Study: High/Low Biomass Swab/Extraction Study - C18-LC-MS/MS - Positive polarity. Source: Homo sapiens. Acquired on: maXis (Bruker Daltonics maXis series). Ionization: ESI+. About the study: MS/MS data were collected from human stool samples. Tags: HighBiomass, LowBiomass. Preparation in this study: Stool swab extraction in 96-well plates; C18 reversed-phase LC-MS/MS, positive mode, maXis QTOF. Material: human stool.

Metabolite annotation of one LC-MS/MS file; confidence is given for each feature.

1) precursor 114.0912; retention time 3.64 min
79.055:129 (C6H7+ (H2O + NH3 lost))
96.091:81
97.064:111 (C6H9O+ (NH3 lost))
114.091:1000 (C6H12NO+ precursor)
Interpretation: Composition C6H12NO+; not identified further. Estimated probability 0.98.

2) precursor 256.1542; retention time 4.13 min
105.033:177 (C7H5O+ (C6H17NO3 lost))
106.039:63
117.092:33
130.964:37
139.051:26
141.051:36
155.857:26
160.989:138
163.075:1000 (C10H11O2+ (C3H11NO2 lost))
164.080:97
164.966:30
165.081:26
173.046:29
184.945:26
191.054:30
205.078:29
214.104:31
216.052:32
220.936:29
239.128:187 (C13H19O4+ (NH3 lost))
240.130:27
256.158:35
Interpretation: Ion C13H22NO4+, likely [M+NH4]+ of C13H18O4; structure open. Likely class: Benzene and substituted derivatives. Estimated probability 0.94.
Chance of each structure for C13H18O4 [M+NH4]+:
  1-(2-hydroxypropoxy)propan-2-yl benzoate, CC(O)COCC(C)OC(=O)c1ccccc1, p=0.28
  1-(1-hydroxypropan-2-yloxy)propan-2-yl benzoate, CC(CO)OCC(C)OC(=O)c1ccccc1, p=0.09
  2-(2-hydroxypropoxy)propyl benzoate, CC(O)COC(C)COC(=O)c1ccccc1, p=0.07
  2-(1-hydroxypropan-2-yloxy)propyl benzoate, CC(CO)OC(C)COC(=O)c1ccccc1, p=0.03
  other, p=0.53

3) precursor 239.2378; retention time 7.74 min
81.070:224 (C6H9+ (C10H22O lost))
82.075:181
83.085:632 (C6H11+ (C10H20O lost))
85.101:382 (C6H13+ (C10H18O lost))
95.085:860 (C7H11+ (C9H20O lost))
97.100:316 (C7H13+ (C9H18O lost))
98.106:131
99.120:154
100.120:123
105.033:135
109.101:1000 (C8H13+ (C8H18O lost))
111.119:224
113.134:133 (C8H17+ (C8H14O lost))
123.118:131 (C9H15+ (C7H16O lost))
127.148:127 (C9H19+ (C7H12O lost))
137.129:253
158.081:123
163.076:322
172.035:150
172.098:185
198.101:125
239.236:287 (C16H31O+ precursor)
Interpretation: Composition C16H31O+; not identified further. Likely class: Fatty Acyls. Estimated probability 1.00.

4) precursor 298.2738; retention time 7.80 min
89.065:51
97.100:51 (C7H13+)
99.116:55 (C7H15+ (C11H21NO2 lost))
109.106:70
121.100:59
123.119:61
131.106:54 (C7H15O2+ (C11H21N lost))
132.116:59
137.127:51
155.034:52
181.160:59 (C12H21O+ (C6H15NO lost))
193.200:60
198.210:53
201.143:59
219.210:54 (C16H27+ (C2H9NO2 lost))
238.842:62
239.239:441 (C16H31O+ (C2H5NO lost))
240.239:96
254.281:50
257.249:1000 (C16H33O2+ (C2H3N lost))
258.254:387
275.261:197
Interpretation: Composition C18H36NO2+; not identified further. Estimated probability 0.95.
